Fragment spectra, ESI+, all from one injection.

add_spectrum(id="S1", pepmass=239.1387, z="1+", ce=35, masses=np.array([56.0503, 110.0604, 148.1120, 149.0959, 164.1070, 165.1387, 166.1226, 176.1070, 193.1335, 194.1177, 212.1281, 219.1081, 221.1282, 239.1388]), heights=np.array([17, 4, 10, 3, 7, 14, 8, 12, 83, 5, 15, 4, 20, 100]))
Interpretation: Ion formula C12H19N2O3+; adduct and structure open. Class: Carboxylic acids and derivatives. Estimated probability 0.98. Retention time: 5.1 min.
Peak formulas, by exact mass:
56.0503 = C3H6N+
110.0604 = C6H8NO+
148.1120 = C10H14N+ (C2H5NO3 lost)
164.1070 = C10H14NO+ (C2H5NO2 lost)
165.1387 = C10H17N2+ (C2H2O3 lost)
166.1226 = C10H16NO+ (C2H3NO2 lost)
176.1070 = C11H14NO+ (CH5NO2 lost)
193.1335 = C11H17N2O+ (CH2O2 lost)
194.1177 = C11H16NO2+ (CH3NO lost)
212.1281 = C11H18NO3+ (HCN lost)
221.1282 = C12H17N2O2+ (H2O lost)
239.1388 = C12H19N2O3+ precursor

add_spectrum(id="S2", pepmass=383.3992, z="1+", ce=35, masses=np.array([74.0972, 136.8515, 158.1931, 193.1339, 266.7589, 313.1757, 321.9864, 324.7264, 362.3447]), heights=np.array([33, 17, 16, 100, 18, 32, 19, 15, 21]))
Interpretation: Not annotated. Retention time: 5.2 min.

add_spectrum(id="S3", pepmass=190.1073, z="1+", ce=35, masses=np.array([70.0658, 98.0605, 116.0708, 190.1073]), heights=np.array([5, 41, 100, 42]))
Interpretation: Ion formula C8H16NO4+; adduct and structure open. Class: Carboxylic acids and derivatives. Estimated probability 1.00. Retention time: 5.2 min.
Peak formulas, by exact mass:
70.0658 = C4H8N+
98.0605 = C5H8NO+ (C3H8O3 lost)
116.0708 = C5H10NO2+ (C3H6O2 lost)
190.1073 = C8H16NO4+ precursor

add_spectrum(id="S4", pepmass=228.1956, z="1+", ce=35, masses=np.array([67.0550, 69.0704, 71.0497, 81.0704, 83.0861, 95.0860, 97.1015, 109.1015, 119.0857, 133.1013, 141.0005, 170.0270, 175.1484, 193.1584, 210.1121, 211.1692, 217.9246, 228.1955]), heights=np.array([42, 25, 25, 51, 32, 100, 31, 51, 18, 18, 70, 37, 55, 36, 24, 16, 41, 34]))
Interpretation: Ion formula C13H26NO2+; adduct and structure open. Estimated probability 1.00. Retention time: 5.2 min.
Peak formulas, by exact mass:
67.0550 = C5H7+
69.0704 = C5H9+
71.0497 = C4H7O+
81.0704 = C6H9+
83.0861 = C6H11+
95.0860 = C7H11+
97.1015 = C7H13+
109.1015 = C8H13+
119.0857 = C9H11+
133.1013 = C10H13+ (C3H13NO2 lost)
175.1484 = C13H19+ (2 H2O + NH3 lost)
193.1584 = C13H21O+ (H2O + NH3 lost)
211.1692 = C13H23O2+ (NH3 lost)
228.1955 = C13H26NO2+ precursor

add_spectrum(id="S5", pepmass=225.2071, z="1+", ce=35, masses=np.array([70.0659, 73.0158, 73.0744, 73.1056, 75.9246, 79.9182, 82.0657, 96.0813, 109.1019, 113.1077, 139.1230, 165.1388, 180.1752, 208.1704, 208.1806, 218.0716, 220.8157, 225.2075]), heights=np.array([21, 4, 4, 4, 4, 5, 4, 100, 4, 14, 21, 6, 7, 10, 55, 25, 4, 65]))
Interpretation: Likely formula C12H24N4 ([M+H]+, ion C12H25N4+). Estimated probability 0.91. Retention time: 5.2 min.
Ranked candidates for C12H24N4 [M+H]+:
CC1CC2NC(C)NC3NC(C)CC(N1)C23: 0.14
5,12-dimethyl-1,4,8,11-tetrazacyclotetradeca-4,11-diene, CC1=NCCNCCC(C)=NCCNCC1: 0.10
CC1CC2NC(C)CC3NC(C)CC(N1)N32: 0.04
something else: 0.72
Peak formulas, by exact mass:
70.0659 = C4H8N+
82.0657 = C5H8N+
96.0813 = C6H10N+
113.1077 = C6H13N2+
139.1230 = C8H15N2+ (C4H10N2 lost)
165.1388 = C10H17N2+ (C2H8N2 lost)
208.1806 = C12H22N3+ (NH3 lost)
225.2075 = C12H25N4+ precursor

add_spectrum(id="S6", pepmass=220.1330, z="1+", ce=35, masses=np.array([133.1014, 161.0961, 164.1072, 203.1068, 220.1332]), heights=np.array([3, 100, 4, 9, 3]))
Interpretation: Ion formula C13H18NO2+; adduct and structure open. Estimated probability 0.98. Retention time: 5.2 min.
Peak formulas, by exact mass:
161.0961 = C11H13O+ (C2H5NO lost)
203.1068 = C13H15O2+ (NH3 lost)
220.1332 = C13H18NO2+ precursor

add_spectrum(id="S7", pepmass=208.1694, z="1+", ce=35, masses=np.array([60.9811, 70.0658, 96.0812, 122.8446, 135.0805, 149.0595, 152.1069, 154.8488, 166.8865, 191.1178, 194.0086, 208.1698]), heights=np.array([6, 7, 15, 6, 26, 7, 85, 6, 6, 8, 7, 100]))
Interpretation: Ion formula C13H22NO+; adduct and structure open. Estimated probability 0.98. Retention time: 5.2 min.
Ranked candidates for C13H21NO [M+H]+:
4-[2-(tert-butylamino)ethyl]-2-methylphenol, Cc1cc(CCNC(C)(C)C)ccc1O: 0.10
4-[3-(tert-butylamino)propyl]phenol, CC(C)(C)NCCCc1ccc(O)cc1: 0.06
something else: 0.84
Peak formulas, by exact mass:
70.0658 = C4H8N+
96.0812 = C6H10N+
135.0805 = C9H11O+ (C4H11N lost)
152.1069 = C9H14NO+ (C4H8 lost)
208.1698 = C13H22NO+ precursor

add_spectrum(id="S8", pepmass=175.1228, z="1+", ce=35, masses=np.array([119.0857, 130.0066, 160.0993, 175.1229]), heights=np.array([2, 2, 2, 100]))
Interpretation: Ion formula C11H15N2+; adduct and structure open. Estimated probability 0.95. Retention time: 5.2 min.
Ranked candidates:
methyl-(2,3,4-trimethylphenyl)cyanamide, Cc1ccc(N(C)C#N)c(C)c1C as [M+H]+: 0.14
4,6-diethyl-1H-pyrrolo[3,2-c]pyridine, CCc1cc2[nH]ccc2c(CC)n1 as [M+H]+: 0.06
1,2,3,6-tetramethylpyrrolo[1,2-a]pyrazin-2-ium, Cc1ccc2c(C)[n+](C)c(C)cn12 as [M]+: 0.04
something else: 0.76
Peak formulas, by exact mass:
119.0857 = C9H11+ (C2H4N2 lost)
160.0993 = C10H12N2+•
175.1229 = C11H15N2+ precursor

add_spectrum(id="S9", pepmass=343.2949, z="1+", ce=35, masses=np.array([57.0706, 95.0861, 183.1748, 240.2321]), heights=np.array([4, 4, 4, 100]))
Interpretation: Level 2: Lauramidopropyl betaine | C19H39N2O3 | [M]+ | CCCCCCCCCCCC(=O)NCCC[N+](C)(C)CC(=O)O Branching and double-bond position are not determined by this spectrum. Retention time: 5.2 min.
Peak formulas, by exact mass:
57.0706 = C4H9+
95.0861 = C7H11+
240.2321 = C15H30NO+

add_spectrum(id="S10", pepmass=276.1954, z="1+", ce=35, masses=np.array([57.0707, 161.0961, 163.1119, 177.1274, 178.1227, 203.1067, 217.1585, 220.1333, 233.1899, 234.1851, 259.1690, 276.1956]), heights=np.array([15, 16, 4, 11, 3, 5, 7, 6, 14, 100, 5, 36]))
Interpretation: Ion formula C17H26NO2+; adduct and structure open. Estimated probability 0.93. Retention time: 5.2 min.
Ranked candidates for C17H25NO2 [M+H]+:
CC(C)(C)c1cc(C2CC(=O)N2)cc(C(C)(C)C)c1O (in silico): 0.10
3-(3,5-ditert-butyl-2-hydroxyphenyl)prop-2-enamide, CC(C)(C)c1cc(C=CC(N)=O)c(O)c(C(C)(C)C)c1: 0.03
something else: 0.87
Peak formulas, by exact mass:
57.0707 = C4H9+
161.0961 = C11H13O+
177.1274 = C12H17O+ (C5H9NO lost)
203.1067 = C13H15O2+ (C4H11N lost)
217.1585 = C15H21O+ (C2H5NO lost)
220.1333 = C13H18NO2+ (C4H8 lost)
233.1899 = C16H25O+ (HNCO lost)
234.1851 = C15H24NO+ (C2H2O lost)
259.1690 = C17H23O2+ (NH3 lost)
276.1956 = C17H26NO2+ precursor

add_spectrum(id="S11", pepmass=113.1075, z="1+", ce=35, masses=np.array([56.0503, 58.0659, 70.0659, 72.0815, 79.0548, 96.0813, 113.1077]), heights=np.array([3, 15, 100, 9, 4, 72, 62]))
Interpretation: Likely formula C6H12N2 ([M+H]+, ion C6H13N2+). Estimated probability 0.96. Retention time: 5.3 min.
Peak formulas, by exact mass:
58.0659 = C3H8N+ (C3H5N lost)
70.0659 = C4H8N+ (C2H5N lost)
72.0815 = C4H10N+ (C2H3N lost)
96.0813 = C6H10N+ (NH3 lost)
113.1077 = C6H13N2+ precursor

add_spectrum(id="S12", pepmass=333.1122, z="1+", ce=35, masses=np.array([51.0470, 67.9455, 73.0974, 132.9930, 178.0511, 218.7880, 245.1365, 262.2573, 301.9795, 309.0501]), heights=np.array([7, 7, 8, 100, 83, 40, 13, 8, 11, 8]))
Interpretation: No annotation. Retention time: 5.3 min.

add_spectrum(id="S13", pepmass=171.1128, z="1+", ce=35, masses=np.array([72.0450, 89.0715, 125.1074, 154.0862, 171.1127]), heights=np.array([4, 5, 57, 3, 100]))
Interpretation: Ion formula C8H15N2O2+; adduct and structure open. Estimated probability 0.99. Retention time: 5.3 min.
Peak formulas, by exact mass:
72.0450 = C3H6NO+ (C5H9NO lost)
89.0715 = C3H9N2O+ (C5H6O lost)
125.1074 = C7H13N2+ (CH2O2 lost)
154.0862 = C8H12NO2+ (NH3 lost)
171.1127 = C8H15N2O2+ precursor

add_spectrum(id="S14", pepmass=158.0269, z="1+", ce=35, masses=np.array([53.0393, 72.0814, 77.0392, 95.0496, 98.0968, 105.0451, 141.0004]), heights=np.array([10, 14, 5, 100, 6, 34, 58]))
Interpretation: Level 2: Benzenesulfonamide | C6H7NO2S | [M+H]+ | N=S(=O)(O)c1ccccc1. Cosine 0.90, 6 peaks. Retention time: 5.3 min.
Peak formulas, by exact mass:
53.0393 = C4H5+
77.0392 = C6H5+ phenyl
95.0496 = C6H7O+ (HNOS lost)
141.0004 = C6H5O2S+ (NH3 lost)

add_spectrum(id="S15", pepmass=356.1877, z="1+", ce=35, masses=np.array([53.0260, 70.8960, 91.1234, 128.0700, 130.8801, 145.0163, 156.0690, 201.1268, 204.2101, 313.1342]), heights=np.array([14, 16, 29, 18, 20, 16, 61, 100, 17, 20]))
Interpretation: No annotation. Retention time: 5.3 min.

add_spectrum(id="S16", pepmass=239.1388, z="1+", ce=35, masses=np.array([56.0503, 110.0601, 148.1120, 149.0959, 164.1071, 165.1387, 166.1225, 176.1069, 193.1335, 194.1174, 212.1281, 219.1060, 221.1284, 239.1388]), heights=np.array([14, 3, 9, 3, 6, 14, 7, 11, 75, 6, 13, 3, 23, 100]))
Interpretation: Ion formula C12H19N2O3+; adduct and structure open. Class: Carboxylic acids and derivatives. Estimated probability 0.98. Retention time: 5.3 min.
Peak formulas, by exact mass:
56.0503 = C3H6N+
110.0601 = C6H8NO+
148.1120 = C10H14N+ (C2H5NO3 lost)
149.0959 = C10H13O+ (C2H6N2O2 lost)
164.1071 = C10H14NO+ (C2H5NO2 lost)
165.1387 = C10H17N2+ (C2H2O3 lost)
166.1225 = C10H16NO+ (C2H3NO2 lost)
176.1069 = C11H14NO+ (CH5NO2 lost)
193.1335 = C11H17N2O+ (CH2O2 lost)
194.1174 = C11H16NO2+ (CH3NO lost)
212.1281 = C11H18NO3+ (HCN lost)
221.1284 = C12H17N2O2+ (H2O lost)
239.1388 = C12H19N2O3+ precursor

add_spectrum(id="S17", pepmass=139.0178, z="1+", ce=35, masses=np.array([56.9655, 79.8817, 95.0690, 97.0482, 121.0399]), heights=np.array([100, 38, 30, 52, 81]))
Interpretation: Not annotated. Retention time: 5.3 min.

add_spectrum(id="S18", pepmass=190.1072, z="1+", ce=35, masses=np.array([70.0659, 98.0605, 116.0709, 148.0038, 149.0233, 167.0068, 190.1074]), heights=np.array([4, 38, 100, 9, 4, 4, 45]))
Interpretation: Ion formula C8H16NO4+; adduct and structure open. Class: Carboxylic acids and derivatives. Estimated probability 1.00. Retention time: 5.4 min.
Peak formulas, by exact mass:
98.0605 = C5H8NO+ (C3H8O3 lost)
116.0709 = C5H10NO2+ (C3H6O2 lost)
190.1074 = C8H16NO4+ precursor

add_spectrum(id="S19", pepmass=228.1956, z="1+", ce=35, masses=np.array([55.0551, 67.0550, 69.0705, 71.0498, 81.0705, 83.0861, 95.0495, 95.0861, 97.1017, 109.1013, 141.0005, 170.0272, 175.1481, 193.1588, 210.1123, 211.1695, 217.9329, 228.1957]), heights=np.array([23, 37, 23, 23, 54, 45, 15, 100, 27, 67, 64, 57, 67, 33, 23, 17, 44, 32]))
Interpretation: Ion formula C13H26NO2+; adduct and structure open. Estimated probability 1.00. Retention time: 5.4 min.
Peak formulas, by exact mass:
55.0551 = C4H7+
67.0550 = C5H7+
69.0705 = C5H9+
71.0498 = C4H7O+
81.0705 = C6H9+
83.0861 = C6H11+
95.0495 = C6H7O+
95.0861 = C7H11+
97.1017 = C7H13+
109.1013 = C8H13+
175.1481 = C13H19+ (2 H2O + NH3 lost)
193.1588 = C13H21O+ (H2O + NH3 lost)
211.1695 = C13H23O2+ (NH3 lost)
228.1957 = C13H26NO2+ precursor

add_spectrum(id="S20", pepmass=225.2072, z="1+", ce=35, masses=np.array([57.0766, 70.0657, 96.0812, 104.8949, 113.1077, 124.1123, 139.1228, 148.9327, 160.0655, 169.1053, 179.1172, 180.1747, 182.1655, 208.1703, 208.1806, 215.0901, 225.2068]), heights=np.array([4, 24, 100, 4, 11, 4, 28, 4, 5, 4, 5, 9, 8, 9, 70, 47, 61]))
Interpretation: Likely formula C12H24N4 ([M+H]+, ion C12H25N4+). Estimated probability 0.90. Retention time: 5.4 min.
Ranked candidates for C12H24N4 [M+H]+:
CC1CC2NC(C)NC3NC(C)CC(N1)C23: 0.14
5,12-dimethyl-1,4,8,11-tetrazacyclotetradeca-4,11-diene, CC1=NCCNCCC(C)=NCCNCC1: 0.10
CC1CC2NC(C)CC3NC(C)CC(N1)N32: 0.04
something else: 0.72
Peak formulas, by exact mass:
70.0657 = C4H8N+
96.0812 = C6H10N+
113.1077 = C6H13N2+
139.1228 = C8H15N2+ (C4H10N2 lost)
182.1655 = C10H20N3+ (C2H5N lost)
208.1806 = C12H22N3+ (NH3 lost)
225.2068 = C12H25N4+ precursor

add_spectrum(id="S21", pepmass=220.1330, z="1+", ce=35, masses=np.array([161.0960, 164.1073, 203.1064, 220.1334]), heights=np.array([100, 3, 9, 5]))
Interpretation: Ion formula C13H18NO2+; adduct and structure open. Estimated probability 0.98. Retention time: 5.4 min.
Peak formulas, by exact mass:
161.0960 = C11H13O+ (C2H5NO lost)
203.1064 = C13H15O2+ (NH3 lost)
220.1334 = C13H18NO2+ precursor

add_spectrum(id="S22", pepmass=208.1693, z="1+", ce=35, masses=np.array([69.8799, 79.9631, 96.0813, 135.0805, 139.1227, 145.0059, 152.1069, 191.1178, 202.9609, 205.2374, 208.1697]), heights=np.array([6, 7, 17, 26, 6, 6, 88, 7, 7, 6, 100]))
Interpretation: Ion formula C13H22NO+; adduct and structure open. Estimated probability 0.98. Retention time: 5.4 min.
Ranked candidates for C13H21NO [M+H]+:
4-[2-(tert-butylamino)ethyl]-2-methylphenol, Cc1cc(CCNC(C)(C)C)ccc1O: 0.10
4-[3-(tert-butylamino)propyl]phenol, CC(C)(C)NCCCc1ccc(O)cc1: 0.06
something else: 0.84
Peak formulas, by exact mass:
96.0813 = C6H10N+
135.0805 = C9H11O+ (C4H11N lost)
152.1069 = C9H14NO+ (C4H8 lost)
208.1697 = C13H22NO+ precursor

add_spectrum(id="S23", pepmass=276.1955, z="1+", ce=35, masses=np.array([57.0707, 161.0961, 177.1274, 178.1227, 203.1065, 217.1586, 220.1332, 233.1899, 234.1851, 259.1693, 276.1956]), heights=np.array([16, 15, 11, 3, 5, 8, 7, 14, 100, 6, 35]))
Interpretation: Ion formula C17H26NO2+; adduct and structure open. Estimated probability 0.93. Retention time: 5.4 min.
Ranked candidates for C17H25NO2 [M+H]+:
CC(C)(C)c1cc(C2CC(=O)N2)cc(C(C)(C)C)c1O (in silico): 0.10
3-(3,5-ditert-butyl-2-hydroxyphenyl)prop-2-enamide, CC(C)(C)c1cc(C=CC(N)=O)c(O)c(C(C)(C)C)c1: 0.03
something else: 0.87
Peak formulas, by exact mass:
57.0707 = C4H9+
161.0961 = C11H13O+
177.1274 = C12H17O+ (C5H9NO lost)
203.1065 = C13H15O2+ (C4H11N lost)
217.1586 = C15H21O+ (C2H5NO lost)
220.1332 = C13H18NO2+ (C4H8 lost)
233.1899 = C16H25O+ (HNCO lost)
234.1851 = C15H24NO+ (C2H2O lost)
259.1693 = C17H23O2+ (NH3 lost)
276.1956 = C17H26NO2+ precursor

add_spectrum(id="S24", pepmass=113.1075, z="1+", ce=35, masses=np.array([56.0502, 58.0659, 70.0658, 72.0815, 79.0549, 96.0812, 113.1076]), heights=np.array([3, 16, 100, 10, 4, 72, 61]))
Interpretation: Likely formula C6H12N2 ([M+H]+, ion C6H13N2+). Estimated probability 0.96. Retention time: 5.4 min.
Peak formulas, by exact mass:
58.0659 = C3H8N+ (C3H5N lost)
70.0658 = C4H8N+ (C2H5N lost)
72.0815 = C4H10N+ (C2H3N lost)
96.0812 = C6H10N+ (NH3 lost)
113.1076 = C6H13N2+ precursor

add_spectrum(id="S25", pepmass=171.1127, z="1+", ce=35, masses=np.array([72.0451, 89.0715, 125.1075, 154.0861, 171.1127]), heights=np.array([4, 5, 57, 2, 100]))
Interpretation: Ion formula C8H15N2O2+; adduct and structure open. Estimated probability 0.99. Retention time: 5.5 min.
Peak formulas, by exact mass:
72.0451 = C3H6NO+ (C5H9NO lost)
89.0715 = C3H9N2O+ (C5H6O lost)
125.1075 = C7H13N2+ (CH2O2 lost)
171.1127 = C8H15N2O2+ precursor

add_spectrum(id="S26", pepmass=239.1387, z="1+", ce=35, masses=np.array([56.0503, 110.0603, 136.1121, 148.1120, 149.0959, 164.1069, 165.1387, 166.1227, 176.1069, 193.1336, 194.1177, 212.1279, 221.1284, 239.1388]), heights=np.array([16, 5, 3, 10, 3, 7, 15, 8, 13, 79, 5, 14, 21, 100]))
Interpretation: Ion formula C12H19N2O3+; adduct and structure open. Class: Carboxylic acids and derivatives. Estimated probability 0.98. Retention time: 5.5 min.
Peak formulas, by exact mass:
56.0503 = C3H6N+
110.0603 = C6H8NO+
148.1120 = C10H14N+ (C2H5NO3 lost)
164.1069 = C10H14NO+ (C2H5NO2 lost)
165.1387 = C10H17N2+ (C2H2O3 lost)
166.1227 = C10H16NO+ (C2H3NO2 lost)
176.1069 = C11H14NO+ (CH5NO2 lost)
193.1336 = C11H17N2O+ (CH2O2 lost)
194.1177 = C11H16NO2+ (CH3NO lost)
212.1279 = C11H18NO3+ (HCN lost)
221.1284 = C12H17N2O2+ (H2O lost)
239.1388 = C12H19N2O3+ precursor

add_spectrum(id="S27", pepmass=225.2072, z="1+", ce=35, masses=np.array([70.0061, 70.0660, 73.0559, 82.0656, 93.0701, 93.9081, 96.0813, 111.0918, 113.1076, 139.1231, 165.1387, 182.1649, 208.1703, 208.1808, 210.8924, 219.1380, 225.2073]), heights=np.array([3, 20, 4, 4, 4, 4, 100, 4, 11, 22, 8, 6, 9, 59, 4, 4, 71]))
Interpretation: Likely formula C12H24N4 ([M+H]+, ion C12H25N4+). Estimated probability 0.92. Retention time: 5.5 min.
Ranked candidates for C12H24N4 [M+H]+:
CC1CC2NC(C)NC3NC(C)CC(N1)C23: 0.14
5,12-dimethyl-1,4,8,11-tetrazacyclotetradeca-4,11-diene, CC1=NCCNCCC(C)=NCCNCC1: 0.10
CC1CC2NC(C)CC3NC(C)CC(N1)N32: 0.04
something else: 0.72
Peak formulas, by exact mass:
70.0660 = C4H8N+
82.0656 = C5H8N+
96.0813 = C6H10N+
111.0918 = C6H11N2+
113.1076 = C6H13N2+
139.1231 = C8H15N2+ (C4H10N2 lost)
165.1387 = C10H17N2+ (C2H8N2 lost)
182.1649 = C10H20N3+ (C2H5N lost)
208.1808 = C12H22N3+ (NH3 lost)
225.2073 = C12H25N4+ precursor

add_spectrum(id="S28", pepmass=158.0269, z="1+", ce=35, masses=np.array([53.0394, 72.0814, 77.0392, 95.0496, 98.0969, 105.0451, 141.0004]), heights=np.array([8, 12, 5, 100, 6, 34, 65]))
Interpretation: Ion formula C6H8NO2S+; adduct and structure open. Class: Benzene and substituted derivatives. Estimated probability 1.00. Retention time: 5.6 min.
Peak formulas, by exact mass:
53.0394 = C4H5+
77.0392 = C6H5+ (H3NO2S lost)
95.0496 = C6H7O+ (HNOS lost)
141.0004 = C6H5O2S+ (NH3 lost)

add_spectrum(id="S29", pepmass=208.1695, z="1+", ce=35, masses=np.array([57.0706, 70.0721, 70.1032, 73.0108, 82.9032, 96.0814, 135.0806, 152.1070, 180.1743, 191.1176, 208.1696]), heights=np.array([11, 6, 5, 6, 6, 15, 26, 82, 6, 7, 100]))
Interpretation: Ion formula C13H22NO+; adduct and structure open. Estimated probability 0.98. Retention time: 5.6 min.
Ranked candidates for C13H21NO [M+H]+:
4-[2-(tert-butylamino)ethyl]-2-methylphenol, Cc1cc(CCNC(C)(C)C)ccc1O: 0.10
4-[3-(tert-butylamino)propyl]phenol, CC(C)(C)NCCCc1ccc(O)cc1: 0.06
something else: 0.84
Peak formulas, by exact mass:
57.0706 = C4H9+
96.0814 = C6H10N+
135.0806 = C9H11O+ (C4H11N lost)
152.1070 = C9H14NO+ (C4H8 lost)
180.1743 = C12H22N+ (CO lost)
208.1696 = C13H22NO+ precursor

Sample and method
Acquired on: Q Exactive
Study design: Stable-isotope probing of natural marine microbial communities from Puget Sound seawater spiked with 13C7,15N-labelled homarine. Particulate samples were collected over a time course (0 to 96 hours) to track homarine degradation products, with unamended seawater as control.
Material: standard mix of compounds in water
Run type: standard
Method: HILIC positive mode DDA
Sample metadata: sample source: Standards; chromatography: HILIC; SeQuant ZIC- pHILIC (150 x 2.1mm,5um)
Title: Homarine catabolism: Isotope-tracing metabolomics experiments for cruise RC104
